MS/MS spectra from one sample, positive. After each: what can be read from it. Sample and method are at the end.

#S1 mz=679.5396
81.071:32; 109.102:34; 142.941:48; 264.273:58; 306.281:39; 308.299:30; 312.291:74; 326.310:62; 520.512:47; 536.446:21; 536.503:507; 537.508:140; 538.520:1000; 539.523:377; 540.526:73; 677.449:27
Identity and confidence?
[M+H]+ of PE-Cer 34:0;O3, C36H75N2O7P. Elutes at 550 s.
Peak formulas, by exact mass: 264.273 C18H34N+; 312.291 C19H38NO2+; 326.310 C20H40NO2+; 520.512 C34H66NO2+; 538.520 C34H68NO3+

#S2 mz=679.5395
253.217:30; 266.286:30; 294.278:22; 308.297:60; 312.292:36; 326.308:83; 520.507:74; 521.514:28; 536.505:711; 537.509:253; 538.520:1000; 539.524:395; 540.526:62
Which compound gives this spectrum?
[M+H]+ of PE-Cer 34:0;O3, C36H75N2O7P. Elutes at 557 s.
Peak formulas, by exact mass: 308.297 C20H38NO+; 326.308 C20H40NO2+

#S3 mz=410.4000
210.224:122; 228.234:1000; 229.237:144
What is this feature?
The ion is C26H52NO2+. Likely class: Fatty Acyls. Elutes at 566 s.
Peak formulas, by exact mass: 210.224 C14H28N+; 228.234 C14H30NO+

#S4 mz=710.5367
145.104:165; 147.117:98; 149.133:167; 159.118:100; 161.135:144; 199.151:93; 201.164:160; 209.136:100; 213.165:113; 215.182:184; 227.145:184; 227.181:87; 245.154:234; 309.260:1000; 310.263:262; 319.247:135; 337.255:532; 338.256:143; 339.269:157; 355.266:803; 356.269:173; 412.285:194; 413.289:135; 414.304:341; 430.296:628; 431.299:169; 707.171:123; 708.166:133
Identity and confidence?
Ion C44H72NO6+, likely [M+H]+ of C44H71NO6; structure open. Likely class: Steroids and steroid derivatives. Elutes at 574 s.
Peak formulas, by exact mass: 145.104 C11H13+; 147.117 C11H15+; 149.133 C11H17+; 159.118 C12H15+; 161.135 C12H17+; 199.151 C15H19+; 201.164 C15H21+; 209.136 C16H17+; 213.165 C16H21+; 215.182 C16H23+; 227.145 C16H19O+; 227.181 C17H23+; 245.154 C16H21O2+; 309.260 C23H33+; 319.247 C24H31+; 337.255 C24H33O+; 339.269 C24H35O+; 355.266 C24H35O2+; 414.304 C26H40NO3+; 430.296 C26H40NO4+
Ranked candidates for C44H71NO6 [M+H]+: 21% CCCCCC=CCC=CCCCCCCCC(=O)OC1CCC2(C)C(CCC3C2CC(=O)C2(C)C(C(C)CCC(=O)NCC(=O)O)CCC32)C1 (in silico); 79% none of these

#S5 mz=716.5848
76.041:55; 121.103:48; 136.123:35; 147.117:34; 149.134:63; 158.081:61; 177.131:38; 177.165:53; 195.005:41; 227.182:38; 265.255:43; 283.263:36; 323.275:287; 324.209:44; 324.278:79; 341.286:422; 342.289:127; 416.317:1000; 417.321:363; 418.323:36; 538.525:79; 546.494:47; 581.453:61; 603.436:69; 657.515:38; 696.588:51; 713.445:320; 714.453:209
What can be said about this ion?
The ion is C44H78NO6+. Likely class: Steroids and steroid derivatives. Elutes at 580 s.
Peak formulas, by exact mass: 76.041 C2H6NO2+; 121.103 C9H13+; 149.134 C11H17+; 177.165 C13H21+; 265.255 C18H33O+; 323.275 C24H35+; 341.286 C24H37O+; 538.525 C34H68NO3+; 546.494 C35H64NO3+

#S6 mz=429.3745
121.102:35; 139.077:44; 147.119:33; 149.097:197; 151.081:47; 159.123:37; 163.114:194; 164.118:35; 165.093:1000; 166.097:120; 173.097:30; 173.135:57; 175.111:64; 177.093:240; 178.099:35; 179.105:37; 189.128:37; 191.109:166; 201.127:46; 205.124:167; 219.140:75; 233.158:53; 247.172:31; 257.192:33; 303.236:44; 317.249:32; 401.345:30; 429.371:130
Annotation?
The ion is C29H49O2+. Likely class: Prenol lipids. Elutes at 583 s.
Peak formulas, by exact mass: 139.077 C8H11O2+; 149.097 C10H13O+; 163.114 C11H15O+; 165.093 C10H13O2+; 173.135 C13H17+; 177.093 C11H13O2+; 191.109 C12H15O2+; 205.124 C13H17O2+; 219.140 C14H19O2+; 303.236 C20H31O2+
Ranked candidates: 12% Cc1c(C)c2c(c(C)c1O)C=CC(C)(CCCC(C)CCCC(C)CCCC(C)C)O2 as [M+H]+; 9% Tocopherylquinone, CC1=C(C)C(=O)C(CCC(C)(O)CCCC(C)CCCC(C)CCCC(C)C)=C(C)C1=O as [M+H-H2O]+; 4% Cc1c(C)c2c(c(C)c1O)CCC(C)(CCCC(C)CCCC(C)CCCC(C)(C)O)O2 as [M+H-H2O]+; 3% 13-hydroxy-alpha-tocopherol, Cc1c(C)c2c(c(C)c1O)CCC(C)(CCCC(C)CCCC(C)CCCC(C)CO)O2 as [M+H-H2O]+; 72% none of these

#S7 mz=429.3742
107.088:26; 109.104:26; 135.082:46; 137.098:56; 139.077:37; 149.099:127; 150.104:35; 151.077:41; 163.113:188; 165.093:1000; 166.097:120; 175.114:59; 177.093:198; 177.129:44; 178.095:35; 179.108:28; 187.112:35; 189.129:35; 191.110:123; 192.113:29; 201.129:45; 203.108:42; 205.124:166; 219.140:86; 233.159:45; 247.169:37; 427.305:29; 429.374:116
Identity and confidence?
The ion is C29H49O2+. Likely class: Prenol lipids. Elutes at 585 s.
Peak formulas, by exact mass: 135.082 C9H11O+; 137.098 C9H13O+; 151.077 C9H11O2+; 163.113 C11H15O+; 165.093 C10H13O2+; 175.114 C12H15O+; 177.093 C11H13O2+; 177.129 C12H17O+; 201.129 C14H17O+; 203.108 C13H15O2+; 205.124 C13H17O2+; 219.140 C14H19O2+; 429.374 precursor
Ranked candidates: 12% Cc1c(C)c2c(c(C)c1O)C=CC(C)(CCCC(C)CCCC(C)CCCC(C)C)O2 as [M+H]+; 9% Tocopherylquinone, CC1=C(C)C(=O)C(CCC(C)(O)CCCC(C)CCCC(C)CCCC(C)C)=C(C)C1=O as [M+H-H2O]+; 4% Cc1c(C)c2c(c(C)c1O)CCC(C)(CCCC(C)CCCC(C)CCCC(C)(C)O)O2 as [M+H-H2O]+; 3% 13-hydroxy-alpha-tocopherol, Cc1c(C)c2c(c(C)c1O)CCC(C)(CCCC(C)CCCC(C)CCCC(C)CO)O2 as [M+H-H2O]+; 72% none of these

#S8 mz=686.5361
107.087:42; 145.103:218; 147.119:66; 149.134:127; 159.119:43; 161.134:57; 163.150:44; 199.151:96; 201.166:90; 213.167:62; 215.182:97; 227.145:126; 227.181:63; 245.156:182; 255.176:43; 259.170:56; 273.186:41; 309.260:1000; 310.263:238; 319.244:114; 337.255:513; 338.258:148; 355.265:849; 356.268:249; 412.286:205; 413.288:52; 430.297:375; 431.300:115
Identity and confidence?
Ion C42H72NO6+, likely [M+H]+ of C42H71NO6; structure open. Likely class: Steroids and steroid derivatives. Elutes at 597 s.
Peak formulas, by exact mass: 107.087 C8H11+; 145.103 C11H13+; 147.119 C11H15+; 149.134 C11H17+; 159.119 C12H15+; 161.134 C12H17+; 163.150 C12H19+; 199.151 C15H19+; 201.166 C15H21+; 213.167 C16H21+; 215.182 C16H23+; 227.145 C16H19O+; 227.181 C17H23+; 245.156 C16H21O2+; 255.176 C18H23O+; 259.170 C17H23O2+; 273.186 C18H25O2+; 309.260 C23H33+; 319.244 C24H31+; 337.255 C24H33O+; 355.265 C24H35O2+; 430.297 C26H40NO4+
Ranked candidates for C42H71NO6 [M+H]+: 18% CCCCCCCCCCCCCCCC(=O)OC1CCC2(C)C(CCC3C2CC(=O)C2(C)C(C(C)CCC(=O)NCC(=O)O)CCC32)C1 (in silico); 82% none of these

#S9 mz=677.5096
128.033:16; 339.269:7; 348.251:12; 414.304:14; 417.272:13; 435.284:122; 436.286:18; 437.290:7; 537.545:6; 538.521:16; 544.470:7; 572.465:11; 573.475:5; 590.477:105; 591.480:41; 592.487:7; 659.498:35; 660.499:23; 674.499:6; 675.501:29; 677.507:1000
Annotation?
Ion C37H70N2NaO7+, likely [M+Na]+ of C37H70N2O7; structure open. Likely class: Carboxylic acids and derivatives. Elutes at 598 s.
Peak formulas, by exact mass: 128.033 C3H7NNaO3+; 348.251 C19H35NNaO3+; 414.304 C24H41NNaO3+; 435.284 C22H40N2NaO5+; 537.545 C34H69N2O2+; 538.521 C34H68NO3+; 573.475 C33H65O7+; 590.477 C34H65NNaO5+ (C3H5NO2 lost); 659.498 C37H68N2NaO6+ (H2O lost)
Ranked candidates for C37H70N2O7 [M+Na]+: 48% CC(C)CCCCCCCCCCCC(=O)OC(CCCCCCCCCCCC(C)C)CC(=O)NCC(=O)NC(CO)C(=O)O; 7% NAGlySer 15:0/17:0, CCCCCCCCCCCCCCC(=O)OC(CCCCCCCC)CCCCCCCC(=O)NCC(=O)NC(CO)C(=O)O; 5% CCCC(C)CCCCCCCCCC(CC(=O)NCC(=O)NC(CO)C(=O)O)OC(=O)CCCCCCCCCCCC(C)C; 40% none of these

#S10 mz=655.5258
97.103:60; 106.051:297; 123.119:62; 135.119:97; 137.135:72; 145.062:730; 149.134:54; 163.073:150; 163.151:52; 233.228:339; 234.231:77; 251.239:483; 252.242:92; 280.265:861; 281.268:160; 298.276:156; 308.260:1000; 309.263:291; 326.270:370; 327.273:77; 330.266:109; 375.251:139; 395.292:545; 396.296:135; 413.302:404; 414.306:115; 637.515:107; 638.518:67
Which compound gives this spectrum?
Ion C37H71N2O7+, likely [M+H]+ of C37H70N2O7; structure open. Likely class: Carboxylic acids and derivatives. Elutes at 600 s.
Peak formulas, by exact mass: 97.103 C7H13+; 106.051 C3H8NO3+; 123.119 C9H15+; 135.119 C10H15+; 137.135 C10H17+; 145.062 C5H9N2O3+; 149.134 C11H17+; 163.073 C5H11N2O4+; 233.228 C17H29+; 251.239 C17H31O+; 280.265 C18H34NO+; 298.276 C18H36NO2+; 308.260 C19H34NO2+; 326.270 C19H36NO3+; 330.266 C18H36NO4+; 375.251 C18H35N2O6+; 395.292 C22H39N2O4+; 413.302 C22H41N2O5+
Ranked candidates for C37H70N2O7 [M+H]+: 49% CC(C)CCCCCCCCCCCC(=O)OC(CCCCCCCCCCCC(C)C)CC(=O)NCC(=O)NC(CO)C(=O)O; 5% NAGlySer 15:0/17:0, CCCCCCCCCCCCCCC(=O)OC(CCCCCCCC)CCCCCCCC(=O)NCC(=O)NC(CO)C(=O)O; 46% none of these

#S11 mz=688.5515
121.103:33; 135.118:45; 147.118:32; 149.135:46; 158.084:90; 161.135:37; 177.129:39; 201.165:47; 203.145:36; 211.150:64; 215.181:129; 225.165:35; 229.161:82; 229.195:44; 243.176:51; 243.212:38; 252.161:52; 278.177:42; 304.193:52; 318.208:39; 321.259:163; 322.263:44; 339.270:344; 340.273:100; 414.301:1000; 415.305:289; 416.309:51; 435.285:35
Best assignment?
The ion is C42H74NO6+. Likely class: Steroids and steroid derivatives. Elutes at 613 s.
Peak formulas, by exact mass: 135.118 C10H15+; 149.135 C11H17+; 158.084 C7H12NO3+; 201.165 C15H21+; 211.150 C16H19+; 215.181 C16H23+; 229.161 C16H21O+; 229.195 C17H25+; 243.176 C17H23O+; 252.161 C14H22NO3+; 278.177 C16H24NO3+; 304.193 C18H26NO3+; 321.259 C24H33+; 339.270 C24H35O+

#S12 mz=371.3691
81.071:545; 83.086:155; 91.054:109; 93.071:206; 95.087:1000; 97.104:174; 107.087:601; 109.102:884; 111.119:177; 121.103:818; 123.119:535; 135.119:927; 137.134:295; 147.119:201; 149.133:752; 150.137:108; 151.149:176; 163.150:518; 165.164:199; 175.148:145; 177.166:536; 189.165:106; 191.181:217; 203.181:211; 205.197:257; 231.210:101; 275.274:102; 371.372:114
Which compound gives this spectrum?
The ion is C27H47+. Likely class: Steroids and steroid derivatives. Elutes at 633 s.
Peak formulas, by exact mass: 81.071 C6H9+; 83.086 C6H11+; 91.054 C7H7+; 93.071 C7H9+; 95.087 C7H11+; 97.104 C7H13+; 107.087 C8H11+; 109.102 C8H13+; 111.119 C8H15+; 121.103 C9H13+; 135.119 C10H15+; 137.134 C10H17+; 147.119 C11H15+; 149.133 C11H17+; 151.149 C11H19+; 163.150 C12H19+; 165.164 C12H21+; 177.166 C13H21+; 189.165 C14H21+; 191.181 C14H23+; 203.181 C15H23+; 205.197 C15H25+; 275.274 C20H35+ (C7H12 lost); 371.372 precursor

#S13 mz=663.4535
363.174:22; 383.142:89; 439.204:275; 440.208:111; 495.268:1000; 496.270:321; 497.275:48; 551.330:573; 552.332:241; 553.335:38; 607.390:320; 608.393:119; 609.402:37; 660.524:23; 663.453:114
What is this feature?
Neutral formula C42H63O4P ([M+H]+); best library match Tris(2,4-di-tert-butylphenyl)phosphate, SMILES CC(C)(C)c1ccc(OP(=O)(Oc2ccc(C(C)(C)C)cc2C(C)(C)C)Oc2ccc(C(C)(C)C)cc2C(C)(C)C)c(C(C)(C)C)c1. Regioisomers cannot be ruled out by MS2. Compound class: Organic phosphoric acids and derivatives. Elutes at 652 s.
Peak formulas, by exact mass: 383.142 C22H24O4P+; 439.204 C26H32O4P+; 495.268 C30H40O4P+; 551.330 C34H48O4P+; 663.453 precursor

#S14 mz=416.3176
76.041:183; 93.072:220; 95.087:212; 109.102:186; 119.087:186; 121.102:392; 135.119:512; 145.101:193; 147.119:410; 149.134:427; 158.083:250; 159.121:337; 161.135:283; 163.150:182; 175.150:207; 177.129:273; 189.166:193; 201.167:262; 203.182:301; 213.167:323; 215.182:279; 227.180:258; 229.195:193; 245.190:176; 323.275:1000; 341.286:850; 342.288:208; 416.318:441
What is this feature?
The ion is C26H42NO3+. Likely class: Steroids and steroid derivatives. Elutes at 660 s.
Peak formulas, by exact mass: 76.041 C2H6NO2+; 93.072 C7H9+; 95.087 C7H11+; 109.102 C8H13+; 119.087 C9H11+; 121.102 C9H13+; 135.119 C10H15+; 145.101 C11H13+; 147.119 C11H15+; 149.134 C11H17+; 158.083 C7H12NO3+; 161.135 C12H17+; 163.150 C12H19+; 175.150 C13H19+; 177.129 C12H17O+; 189.166 C14H21+; 201.167 C15H21+; 203.182 C15H23+; 213.167 C16H21+; 215.182 C16H23+; 227.180 C17H23+; 229.195 C17H25+; 245.190 C17H25O+; 323.275 C24H35+ (C2H7NO3 lost); 341.286 C24H37O+ (C2H5NO2 lost); 416.318 precursor

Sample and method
Sample origin: Homo sapiens
Mass spectrometer: maXis
Preparation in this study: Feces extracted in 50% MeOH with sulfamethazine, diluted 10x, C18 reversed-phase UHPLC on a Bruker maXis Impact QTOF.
Material: feces
Treatment: no buffer
Extract: 50% methanol
Method: C18 RP-UHPLC, Bruker maXis Impact
Clinical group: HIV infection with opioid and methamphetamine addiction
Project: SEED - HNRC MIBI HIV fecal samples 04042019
